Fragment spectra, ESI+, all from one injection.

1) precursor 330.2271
60.0812 (13, C3H10N+), 67.0545 (4), 81.0700 (5, C6H9+), 85.0284 (100, C4H5O2+), 86.0317 (4), 105.0699 (3), 107.0854 (7, C8H11+), 109.1011 (28, C8H13+), 123.1168 (8, C9H15+), 133.1011 (13, C10H13+), 144.1017 (4, C7H14NO2+), 149.0963 (3), 151.1117 (14, C10H15O+), 157.0496 (3), 167.1064 (3), 168.1104 (3), 253.1432 (10, C14H21O4+), 330.2270 (73, precursor)
Interpretation: CAR 10:1;O, C17H31NO5, [M+H]+; acylcarnitine by its class-specific fragments. Only the carbons, unsaturation and extra oxygens of the chain are known. Retention 2.9 min.

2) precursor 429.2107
81.0699 (6, C6H9+), 85.0284 (5, C4H5O2+), 107.0490 (5, C7H7O+), 107.0856 (4, C8H11+), 111.0803 (6, C7H11O+), 115.0864 (7), 119.0855 (7, C9H11+), 133.1011 (9, C10H13+), 141.0180 (14, C6H5O4+), 165.0909 (4, C10H13O2+), 175.1480 (15, C13H19+), 177.1273 (100, C12H17O+), 178.1308 (6), 217.1586 (11, C15H21O+), 235.1690 (93, C15H23O2+), 236.1723 (7), 253.1416 (4), 253.1790 (23, C15H25O3+)
Interpretation: Ion C21H33O9+, likely [M+H]+ of C21H32O9; structure open. Retention 2.9 min.

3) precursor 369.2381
59.0496 (3), 84.0808 (2), 100.0756 (100, C5H10NO+), 101.0789 (2), 103.0389 (17, C4H7O3+), 147.0651 (2), 169.1335 (60, C9H17N2O+), 170.1372 (3), 177.0548 (2), 189.0550 (2), 193.1203 (2), 235.1165 (2), 270.1699 (3), 290.1370 (2), 369.2385 (41, precursor)
Interpretation: Tentative composition C19H33N2O5+. Retention 2.9 min.

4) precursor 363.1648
67.0545 (4), 71.0493 (5, C4H7O+), 71.0857 (3), 81.0700 (7, C6H9+), 85.0284 (3), 93.0699 (6, C7H9+), 99.0803 (4, C6H11O+), 105.0697 (3), 107.0854 (6, C8H11+), 109.1011 (16, C8H13+), 123.1166 (7, C9H15+), 133.1010 (24, C10H13+), 141.1272 (93, C9H17O+), 142.1307 (4), 151.1117 (15, C10H15O+), 169.1222 (100, C10H17O2+), 170.1255 (6), 187.1326 (5, C10H19O3+)
Interpretation: Ion C16H27O9+, likely [M+H]+ of C16H26O9; structure open. Retention 2.9 min.

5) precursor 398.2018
81.0700 (2), 103.0390 (2), 107.0855 (3), 109.1011 (9, C8H13+), 123.1168 (2), 133.1011 (19, C10H13+), 141.0181 (4, C6H5O4+), 141.1273 (38, C9H17O+), 151.1117 (13, C10H15O+), 169.1223 (100, C10H17O2+), 170.1256 (5), 187.1328 (17, C10H19O3+), 205.1435 (6, C10H21O4+), 221.0784 (11), 222.0819 (3), 223.0944 (7)
Interpretation: Ion C16H32NO10+, likely [M+NH4]+ of C16H28O10; structure open. Retention 2.9 min.

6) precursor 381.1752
67.0546 (3), 81.0700 (4, C6H9+), 85.0284 (2), 91.0543 (3), 93.0700 (2), 99.0803 (2), 105.0698 (2), 107.0855 (5, C8H11+), 109.1011 (14, C8H13+), 123.1167 (5, C9H15+), 133.1011 (25, C10H13+), 141.0181 (6, C6H5O4+), 141.1273 (57, C9H17O+), 142.1308 (3), 151.1117 (15, C10H15O+), 169.1222 (100, C10H17O2+), 170.1255 (5), 187.1328 (8, C10H19O3+)
Interpretation: Ion C16H29O10+, likely [M+H]+ of C16H28O10; structure open. Retention 2.9 min.

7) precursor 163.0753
79.0543 (26, C6H7+), 84.9597 (54), 91.0541 (18, C7H7+), 93.0700 (11, C7H9+), 102.9701 (13), 105.0333 (29, C7H5O+), 105.0698 (14, C8H9+), 107.0855 (62, C8H11+), 116.9662 (16), 116.9970 (15), 117.0695 (17, C9H9+), 122.0266 (12), 135.0076 (26), 135.0803 (100, C9H11O+), 139.0293 (25), 139.9820 (25), 141.0249 (50), 163.0753 (100, precursor)
Interpretation: Ion formula C10H11O2+; adduct and structure open. Retention 2.9 min.

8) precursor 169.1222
67.0546 (27, C5H7+), 69.0702 (16, C5H9+), 71.0494 (35, C4H7O+), 71.0858 (34, C5H11+), 81.0700 (62, C6H9+), 95.0854 (22, C7H11+), 99.0804 (27, C6H11O+), 105.0698 (13, C8H9+), 107.0854 (15, C8H11+), 109.0647 (15, C7H9O+), 109.1012 (38, C8H13+), 123.0804 (27, C8H11O+), 123.1167 (34, C9H15+), 133.1012 (15, C10H13+), 141.1273 (100, C9H17O+), 150.0549 (9), 151.0756 (18), 151.1118 (18, C10H15O+)
Interpretation: Ion formula C10H17O2+; adduct and structure open. May be an in-source fragment. Co-elutes with scan 4, which gives this ion as a fragment: possibly formed in the source. Retention 2.9 min.

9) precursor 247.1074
61.0400 (27), 81.0698 (9), 84.9597 (11), 91.0543 (15), 130.0650 (67, C9H8N+), 132.0809 (9, C9H10N+), 146.0600 (22, C9H8NO+), 147.1167 (27), 159.0917 (84, C10H11N2+), 163.0025 (35), 170.0600 (12, C11H8NO+), 175.1117 (13), 187.0851 (13), 188.0705 (100, C11H10NO2+), 193.1223 (28), 201.1021 (61, C12H13N2O+), 205.0972 (16, C11H13N2O2+), 229.1441 (12)
Interpretation: Tentative: N-Acetyltryptophan (C13H14N2O3, [M+H]+), CC(=O)NC(Cc1c[nH]c2ccccc12)C(=O)O, or a close isomer. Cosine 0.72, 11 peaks. Retention 2.9 min.

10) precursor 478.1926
120.0807 (21), 121.0840 (4), 157.0859 (8, C8H13O3+), 161.0960 (4, C11H13O+), 177.0541 (4, C10H9O3+), 181.0859 (24, C10H13O3+), 182.0893 (4), 197.0806 (100, C10H13O4+), 198.0838 (4), 207.1014 (9, C12H15O3+), 223.0964 (9, C12H15O4+), 235.0963 (23, C13H15O4+), 239.1273 (5, C13H19O4+), 241.1067 (10, C12H17O5+), 249.1484 (5, C15H21O3+), 267.1223 (76, C14H19O5+), 268.1258 (4), 303.0890 (7)
Interpretation: Ion formula C20H32NO12+; adduct and structure open. Retention 2.9 min.

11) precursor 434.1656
61.0401 (2), 81.0700 (3), 85.0285 (6, C4H5O2+), 95.0853 (2), 102.0914 (2), 114.0660 (2), 121.1011 (3), 181.0858 (100, C10H13O3+), 182.0893 (4), 187.1482 (2), 195.1014 (3), 223.0965 (45, C12H15O4+), 224.1001 (2), 226.0840 (4), 241.1069 (50, C12H17O5+), 242.1102 (3), 257.1361 (3)
Interpretation: Ion C18H28NO11+, likely [M+NH4]+ of C18H24O11; structure open. Retention 3.0 min.

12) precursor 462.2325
60.0812 (9, C3H10N+), 85.0285 (100, C4H5O2+), 86.0316 (2), 97.1012 (6, C7H13+), 125.0959 (3), 141.0183 (2), 144.1018 (2), 193.0852 (2), 197.0808 (3), 203.0701 (5, C12H11O3+), 205.1224 (3), 227.1279 (21, C12H19O4+), 233.1529 (2), 251.1274 (4), 286.2007 (88, C15H28NO4+), 287.1250 (8), 287.2039 (7), 462.2333 (20, precursor)
Interpretation: Ion formula C21H36NO10+; adduct and structure open. Retention 3.0 min.

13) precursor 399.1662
89.0596 (2), 125.0708 (41, C6H9N2O+), 130.0650 (4), 153.0657 (23, C7H9N2O2+), 159.0916 (5, C10H11N2+), 188.0703 (2), 195.0762 (100, C9H11N2O3+), 196.0797 (4), 221.0707 (3), 223.0940 (13), 335.1497 (7, C19H19N4O2+), 353.1606 (16, C19H21N4O3+), 381.1554 (3), 399.1667 (3, precursor)
Interpretation: Ion C20H23N4O5+, likely [M+H]+ of C20H22N4O5; structure open. Retention 3.0 min.
Candidates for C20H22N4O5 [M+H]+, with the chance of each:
O=C(CC1NC(=O)C2CCCN2C1=O)NC(Cc1c[nH]c2ccccc12)C(=O)O (in silico): 0.21
not listed: 0.79

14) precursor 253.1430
69.0701 (53, C5H9+), 81.0699 (13, C6H9+), 105.0698 (14, C8H9+), 107.0855 (12, C8H11+), 109.0648 (12, C7H9O+), 133.1010 (13, C10H13+), 135.0803 (25, C9H11O+), 137.0596 (32, C8H9O2+), 147.1169 (19, C11H15+), 171.1168 (23, C13H15+), 175.1117 (31, C12H15O+), 181.0859 (16, C10H13O3+), 189.1272 (48, C13H17O+), 193.1222 (18, C12H17O2+), 207.1375 (21, C13H19O2+), 217.1222 (53, C14H17O2+), 235.1326 (100, C14H19O3+), 253.1419 (20, precursor)
Interpretation: Ion formula C14H21O4+; adduct and structure open. May be an in-source fragment. Retention 3.0 min.

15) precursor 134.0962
55.0547 (6, C4H7+), 67.0546 (4, C5H7+), 69.0337 (5), 74.0603 (2), 79.0094 (5), 79.0544 (12, C6H7+), 80.0495 (7, C5H6N+), 87.0997 (2), 88.0145 (3), 91.0542 (24, C7H7+), 93.0698 (22, C7H9+), 97.0281 (4), 105.0698 (52, C8H9+), 106.0651 (7, C7H8N+), 106.0731 (7), 107.0855 (42, C8H11+), 117.0696 (7, C9H9+), 134.0963 (100, precursor)
Interpretation: Ion formula C9H12N+; adduct and structure open. Retention 3.0 min.

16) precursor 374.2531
60.0812 (18, C3H10N+), 79.0544 (9, C6H7+), 81.0701 (12, C6H9+), 84.0808 (9, C5H10N+), 85.0284 (56, C4H5O2+), 93.0698 (18, C7H9+), 95.0855 (11, C7H11+), 102.0914 (9, C5H12NO+), 107.0854 (14, C8H11+), 116.0706 (12, C5H10NO2+), 135.1168 (49, C10H15+), 149.0601 (10, C9H9O2+), 149.1329 (13, C11H17+), 153.1276 (10, C10H17O+), 198.1485 (12, C11H20NO2+), 199.1306 (21), 303.1408 (18), 374.2538 (100, precursor)
Interpretation: acylcarnitine; CAR 12:1;O2; C19H35NO6; [M+H]+. Retention 3.0 min.

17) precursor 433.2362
60.0812 (16, C3H10N+), 67.0545 (4, C5H7+), 81.0700 (8, C6H9+), 84.0808 (4, C5H10N+), 85.0284 (100, C4H5O2+), 95.0491 (4), 109.1011 (6, C8H13+), 122.0269 (8, C3H8NO2S+), 123.1167 (9, C9H15+), 130.0862 (24, C6H12NO2+), 133.1011 (4, C10H13+), 144.1018 (19, C7H14NO2+), 148.0966 (4), 151.1116 (14, C10H15O+), 169.1222 (12, C10H17O2+), 253.1431 (30, C14H21O4+), 298.2003 (5, C16H28NO4+), 433.2365 (63, precursor)
Interpretation: Ion C20H37N2O6S+, likely [M+H]+ of C20H36N2O6S; structure open. Retention 3.0 min.
Candidates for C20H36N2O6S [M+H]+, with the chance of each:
CCCCCC=CC(CC(=O)OC(CC(=O)[O-])C[N+](C)(C)C)SCC(N)C(=O)O (in silico): 0.14
CCCCCC=CC(CC(=O)OC(CCC(=O)[O-])[N+](C)(C)C)SCC(N)C(=O)O (in silico): 0.03
not listed: 0.83

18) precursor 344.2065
60.0812 (18, C3H10N+), 79.0543 (11, C6H7+), 81.0699 (17, C6H9+), 85.0284 (100, C4H5O2+), 93.0698 (35, C7H9+), 95.0855 (45, C7H11+), 119.0854 (12, C9H11+), 121.1011 (54, C9H13+), 123.1167 (13, C9H15+), 133.1012 (11, C10H13+), 137.0962 (23, C9H13O+), 141.0182 (20, C6H5O4+), 151.0753 (61, C9H11O2+), 151.1117 (11, C10H15O+), 165.0911 (22, C10H13O2+), 167.1066 (20, C10H15O2+), 239.1278 (28, C13H19O4+), 344.2071 (70, precursor)
Interpretation: Level 3: CAR 10:2;O2 | C17H29NO6 | [M+H]+. Retention 3.0 min.

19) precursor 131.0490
56.9652 (3), 61.0400 (7), 68.0078 (2), 77.0129 (9), 84.0445 (3), 86.0181 (4), 86.0965 (2), 89.0183 (3), 95.0491 (3), 98.0236 (13), 98.9865 (3), 103.0542 (100, C8H7+), 104.0575 (4), 107.0288 (2), 116.9971 (3), 131.0491 (44, precursor)
Interpretation: Ion formula C9H7O+; adduct and structure open. Retention 3.0 min.
Candidates, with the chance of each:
Indenone, O=C1C=Cc2ccccc21 as [M+H]+: 0.05
Cinnamic acid, O=C(O)C=Cc1ccccc1 as [M+H-H2O]+: 0.05
not listed: 0.90

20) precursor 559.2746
105.0698 (7, C8H9+), 119.0855 (9, C9H11+), 135.1168 (7, C10H15+), 141.0182 (7, C6H5O4+), 145.1010 (6, C11H13+), 147.1167 (24, C11H15+), 161.0960 (9, C11H13O+), 251.1792 (22, C19H23+), 269.1894 (48, C19H25O+), 281.1898 (6, C20H25O+), 287.1998 (9, C19H27O2+), 293.1891 (12, C21H25O+), 311.1996 (29), 329.2106 (99, C21H29O3+), 330.2139 (9), 347.2216 (100, C21H31O4+), 348.2249 (9), 365.2318 (19, C21H33O5+)
Interpretation: Ion C27H43O12+, likely [M+H]+ of C27H42O12; structure open. Retention 3.0 min.

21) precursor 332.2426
60.0812 (15, C3H10N+), 69.0701 (5, C5H9+), 81.0699 (3), 85.0285 (100, C4H5O2+), 86.0317 (4), 93.0698 (4, C7H9+), 111.0803 (4, C7H11O+), 123.1168 (4), 130.0650 (13, C9H8N+), 135.1166 (7, C10H15+), 139.0753 (4, C8H11O2+), 144.1017 (4), 145.0494 (3), 149.0598 (3), 153.1273 (20, C10H17O+), 157.0495 (4), 255.1588 (17, C14H23O4+), 332.2427 (64, precursor)
Interpretation: Level 3: CAR 10:0;O | C17H33NO5 | [M+H]+. Retention 3.0 min.

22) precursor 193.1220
55.0547 (9, C4H7+), 71.0493 (4, C4H7O+), 91.0542 (10, C7H7+), 93.0698 (9, C7H9+), 99.0440 (22, C5H7O2+), 105.0698 (39, C8H9+), 107.0855 (6, C8H11+), 119.0855 (29, C9H11+), 131.0854 (5, C10H11+), 133.1011 (100, C10H13+), 134.1044 (6), 135.0439 (5, C8H7O2+), 147.1167 (46, C11H15+), 151.1115 (4), 157.1012 (6, C12H13+), 175.1117 (13, C12H15O+), 175.1478 (5), 193.1219 (16, precursor)
Interpretation: Ion formula C12H17O2+; adduct and structure open. May be an in-source fragment. Retention 3.0 min.

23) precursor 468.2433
67.0544 (5, C5H7+), 93.0699 (17, C7H9+), 95.0491 (5, C6H7O+), 95.0854 (8, C7H11+), 97.0646 (5, C6H9O+), 99.0440 (9, C5H7O2+), 111.0804 (44, C7H11O+), 117.0543 (5, C5H9O3+), 121.0646 (5, C8H9O+), 123.0803 (8, C8H11O+), 139.0753 (100, C8H11O2+), 141.0180 (7, C6H5O4+), 155.1064 (6, C9H15O2+), 157.0859 (30, C8H13O3+), 161.1325 (5, C12H17+), 221.1537 (14, C14H21O2+), 239.1638 (11, C14H23O3+), 293.1358 (4)
Interpretation: Ion C20H38NO11+, likely [M+NH4]+ of C20H34O11; structure open. Retention 3.1 min.

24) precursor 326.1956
60.0812 (15, C3H10N+), 85.0284 (51, C4H5O2+), 93.0698 (2, C7H9+), 95.0854 (13, C7H11+), 105.0698 (4, C8H9+), 109.0647 (2, C7H9O+), 109.1011 (4, C8H13+), 119.0854 (6, C9H11+), 121.0647 (4, C8H9O+), 123.0803 (4, C8H11O+), 137.0960 (16, C9H13O+), 144.1018 (7, C7H14NO2+), 147.0803 (4, C10H11O+), 165.0910 (30, C10H13O2+), 183.1015 (35, C10H15O3+), 184.1050 (2), 267.1222 (4, C14H19O5+), 326.1957 (100, precursor)
Interpretation: acylcarnitine; CAR 10:3;O; C17H27NO5; [M+H]+. Retention 3.1 min.

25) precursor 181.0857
79.0544 (6, C6H7+), 91.0542 (31, C7H7+), 93.0698 (51, C7H9+), 95.0491 (18, C6H7O+), 103.0542 (29, C8H7+), 105.0335 (100, C7H5O+), 106.0367 (15), 107.0854 (10, C8H11+), 116.9972 (7), 117.0698 (13, C9H9+), 121.0647 (83, C8H9O+), 121.1010 (14), 135.0076 (13), 135.0804 (17, C9H11O+), 145.0647 (8, C10H9O+), 149.0597 (77, C9H9O2+), 163.0751 (8, C10H11O2+), 181.0859 (39, precursor)
Interpretation: Ion C10H13O3+, likely [M+H]+ of C10H12O3; structure open. Retention 3.1 min.

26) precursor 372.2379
60.0812 (17, C3H10N+), 67.0545 (12, C5H7+), 79.0543 (5, C6H7+), 81.0700 (32, C6H9+), 85.0285 (26, C4H5O2+), 91.0542 (5, C7H7+), 105.0698 (9, C8H9+), 107.0854 (8, C8H11+), 109.1011 (6, C8H13+), 121.1011 (5, C9H13+), 123.1167 (15, C9H15+), 133.1011 (28, C10H13+), 144.1018 (7, C7H14NO2+), 151.1117 (9, C10H15O+), 169.1222 (5, C10H17O2+), 213.0756 (8, C10H13O5+), 295.1530 (6, C16H23O5+), 372.2380 (100, precursor)
Interpretation: Level 3: CAR 12:2;O2 | C19H33NO6 | [M+H]+. Retention 3.1 min.

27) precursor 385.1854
69.0338 (3), 107.0855 (11, C8H11+), 109.1012 (3, C8H13+), 121.1011 (6, C9H13+), 133.1011 (100, C10H13+), 134.1044 (4), 135.0804 (4, C9H11O+), 137.0960 (42, C9H13O+), 149.1324 (10, C11H17+), 163.1480 (2, C12H19+), 173.1325 (7, C13H17+), 191.1429 (38, C13H19O+), 192.1464 (2), 209.1147 (11)
Interpretation: Level 3: related to the [M+H-H2O]+ ion of a known compound, CC(=O)CCC1=C(C)C(OC2OC(CO)C(O)C(O)C2O)C(O)CC1(C)C, with +O -H2 (+13.9793 Da). Ion formula C19H29O8+. The scaffold is a hypothesis. Retention 3.1 min.

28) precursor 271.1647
55.0547 (11, C4H7+), 69.0338 (2), 83.0605 (12, C4H7N2+), 83.0856 (4, C6H11+), 84.0444 (37, C4H6NO+), 97.1012 (18, C7H13+), 101.0709 (18, C4H9N2O+), 125.0961 (28, C8H13O+), 129.0658 (28, C5H9N2O2+), 130.0498 (100, C5H8NO3+), 131.0533 (2), 142.1227 (12, C8H16NO+), 147.0764 (34, C5H11N2O3+), 254.1384 (3), 271.1653 (5, precursor)
Interpretation: Ion C13H23N2O4+, likely [M+H]+ of C13H22N2O4; structure open. Likely class: Carboxylic acids and derivatives. Retention 3.1 min.

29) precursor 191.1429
69.0337 (19, C4H5O+), 79.0543 (20, C6H7+), 81.0699 (27, C6H9+), 93.0698 (16, C7H9+), 105.0699 (21, C8H9+), 107.0491 (22, C7H7O+), 107.0854 (65, C8H11+), 121.1011 (21, C9H13+), 131.0855 (44, C10H11+), 133.1011 (100, C10H13+), 135.0803 (17, C9H11O+), 137.0961 (27, C9H13O+), 145.1012 (39, C11H13+), 149.1323 (18, C11H17+), 150.0071 (37), 168.0177 (18), 173.1326 (22, C13H17+), 191.1428 (57, precursor)
Interpretation: Ion formula C13H19O+; adduct and structure open. May be an in-source fragment of scan 27. Retention 3.1 min.

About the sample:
Species: Homo sapiens
MS platform: Q Exactive
Material: urine
Method: C18 RP-UHPLC, positive mode, Q Exactive
Project: IIN - Seed Urine Data
